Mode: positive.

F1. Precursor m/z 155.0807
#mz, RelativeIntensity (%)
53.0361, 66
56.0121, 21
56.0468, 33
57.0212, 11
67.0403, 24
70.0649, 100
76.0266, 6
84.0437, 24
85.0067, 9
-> Peaks explained: 84.0437 C4H6NO+, 70.0649 C4H8N+. Ion C7H11N2O2+, likely [M+H]+ of C7H10N2O2; structure open. Estimated probability 0.95. Eluted at 30 s.
Ranked candidates for C7H10N2O2 [M+H]+: 14% 3-propan-2-ylidenepiperazine-2,5-dione, CC(C)=C1NC(=O)CNC1=O; 4% Cyclo-prolylglycine, O=C1NCC(=O)N2CCCC12; 82% none of these

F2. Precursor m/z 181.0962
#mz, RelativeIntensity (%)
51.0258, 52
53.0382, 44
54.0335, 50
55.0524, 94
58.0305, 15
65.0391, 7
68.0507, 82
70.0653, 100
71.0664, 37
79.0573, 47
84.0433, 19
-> Main product ions: 84.0433 C4H6NO+, 70.0653 C4H8N+, 68.0507 C4H6N+, 55.0524 C4H7+, 54.0335 C3H4N+, 53.0382 C4H5+. Ion formula C9H13N2O2+; adduct and structure open. Estimated probability 0.99. Eluted at 35 s.

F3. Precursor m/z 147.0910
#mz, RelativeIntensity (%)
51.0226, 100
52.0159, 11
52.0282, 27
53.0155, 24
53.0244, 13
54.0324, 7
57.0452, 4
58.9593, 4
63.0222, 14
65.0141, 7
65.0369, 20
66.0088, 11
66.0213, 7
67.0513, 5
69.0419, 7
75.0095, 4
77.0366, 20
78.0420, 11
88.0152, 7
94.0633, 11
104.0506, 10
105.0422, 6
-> Peaks explained: 104.0506 C7H6N+, 94.0633 C6H8N+, 65.0369 C5H5+, 65.0141 C3HN2+, 63.0222 C5H3+, 51.0226 C4H3+. Ion C9H11N2+, likely [M+H]+ of C9H10N2; structure open. Estimated probability 1.00. Eluted at 41 s.
Ranked candidates for C9H10N2 [M+H]+: 28% Dimethylbenzimidazole, Cc1cc2nc[nH]c2cc1C; 72% none of these

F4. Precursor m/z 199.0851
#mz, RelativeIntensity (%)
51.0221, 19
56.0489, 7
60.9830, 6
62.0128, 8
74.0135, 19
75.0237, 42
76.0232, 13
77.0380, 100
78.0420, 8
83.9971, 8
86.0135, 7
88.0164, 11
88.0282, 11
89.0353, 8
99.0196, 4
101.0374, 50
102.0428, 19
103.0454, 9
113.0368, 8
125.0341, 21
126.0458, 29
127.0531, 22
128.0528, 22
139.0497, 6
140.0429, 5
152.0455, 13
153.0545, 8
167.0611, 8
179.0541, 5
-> Fragment formulas: 127.0531 C10H7+, 101.0374 C8H5+, 77.0380 C6H5+. Ion C12H11N2O+, likely [M+H]+ of C12H10N2O; structure open. Estimated probability 0.96. Eluted at 61 s.

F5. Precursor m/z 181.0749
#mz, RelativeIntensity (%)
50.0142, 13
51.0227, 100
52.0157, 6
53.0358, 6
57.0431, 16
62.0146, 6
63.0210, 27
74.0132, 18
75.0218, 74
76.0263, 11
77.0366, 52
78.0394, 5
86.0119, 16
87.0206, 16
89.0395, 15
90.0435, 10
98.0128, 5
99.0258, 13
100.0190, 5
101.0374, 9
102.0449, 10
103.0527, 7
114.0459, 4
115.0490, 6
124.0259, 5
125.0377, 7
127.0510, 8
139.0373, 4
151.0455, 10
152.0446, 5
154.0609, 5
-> Ion formula C12H9N2+; adduct and structure open. Another ion of the same compound would help confirm this. Estimated probability 0.98. Eluted at 62 s.

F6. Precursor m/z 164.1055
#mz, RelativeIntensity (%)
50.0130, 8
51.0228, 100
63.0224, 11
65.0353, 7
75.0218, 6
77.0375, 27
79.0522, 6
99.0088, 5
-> Peaks explained: 77.0375 C6H5+, 63.0224 C5H3+, 51.0228 C4H3+. Ion formula C10H14NO+; adduct and structure open. Estimated probability 1.00. Eluted at 85 s.

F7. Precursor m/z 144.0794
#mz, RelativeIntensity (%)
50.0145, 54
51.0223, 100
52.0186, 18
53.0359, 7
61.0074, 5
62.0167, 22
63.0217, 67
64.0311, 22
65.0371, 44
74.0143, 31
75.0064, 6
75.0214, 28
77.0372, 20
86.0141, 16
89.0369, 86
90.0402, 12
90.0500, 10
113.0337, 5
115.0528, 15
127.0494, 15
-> Peaks explained: 89.0369 C7H5+, 51.0223 C4H3+. Ion formula C10H10N+; adduct and structure open. Likely class: Quinolines and derivatives. Estimated probability 1.00. Eluted at 86 s.

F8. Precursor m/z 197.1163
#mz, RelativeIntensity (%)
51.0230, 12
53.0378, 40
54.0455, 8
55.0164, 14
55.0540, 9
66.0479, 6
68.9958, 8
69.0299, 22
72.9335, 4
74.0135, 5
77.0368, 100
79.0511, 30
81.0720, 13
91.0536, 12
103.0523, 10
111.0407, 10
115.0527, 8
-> Peaks explained: 77.0368 C6H5+, 53.0378 C4H5+. Ion formula C11H17O3+; adduct and structure open. Estimated probability 0.99. Eluted at 103 s.

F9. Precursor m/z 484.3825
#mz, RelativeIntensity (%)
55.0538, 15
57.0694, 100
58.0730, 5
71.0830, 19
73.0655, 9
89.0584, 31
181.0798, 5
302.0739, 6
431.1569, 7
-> Fragment formulas: 89.0584 C4H9O2+, 57.0694 C4H9+, 55.0538 C4H7+. Ion C24H54NO8+, likely [M+NH4]+ of C24H50O8; structure open. Likely class: Organooxygen compounds. Estimated probability 0.90. Eluted at 140 s.
Ranked candidates for C24H50O8 [M+NH4]+: 50% CCCCCCCCCCOCCOCCOCCOCCOCCOCCOCCO; 5% CC(C)CCCCCCCOCCOCCOCCOCCOCCOCCOCCO; 4% CCCCCCCCOCCOCCOCCOCCOCCOCCOCCOCC; 41% none of these

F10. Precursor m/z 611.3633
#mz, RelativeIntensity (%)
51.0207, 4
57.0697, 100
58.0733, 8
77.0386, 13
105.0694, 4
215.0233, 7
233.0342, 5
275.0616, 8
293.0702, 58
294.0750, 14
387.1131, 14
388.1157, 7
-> Peaks explained: 387.1131 C24H20O3P+, 233.0342 C12H10O3P+, 77.0386 C6H5+, 57.0697 C4H9+. Ion C40H52O3P+, likely [M+H]+ of C40H51O3P; structure open. Likely class: Benzene and substituted derivatives. Estimated probability 0.97. Eluted at 195 s.
Ranked candidates for C40H51O3P [M+H]+: 7% CC(C)(C)c1ccc(OP(=O)(Oc2ccc(C(C)(C)C)cc2C(C)(C)C)c2ccc(-c3ccccc3)cc2)c(C(C)(C)C)c1; 5% CC(C)(C)c1ccc(OP(Oc2ccccc2-c2ccccc2)Oc2ccc(C(C)(C)C)cc2C(C)(C)C)c(C(C)(C)C)c1 (in silico); 3% CC(C)(C)c1ccc(OP(Oc2ccc(-c3ccccc3)cc2)Oc2ccc(C(C)(C)C)cc2C(C)(C)C)c(C(C)(C)C)c1 (in silico); 85% none of these

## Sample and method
Species: Antarctic bacteria
Instrument: Agilent QTOF
Project: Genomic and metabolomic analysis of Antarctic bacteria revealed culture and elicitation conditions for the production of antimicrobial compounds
Keywords: Metabolome, Antarctic, Bacteria
MassIVE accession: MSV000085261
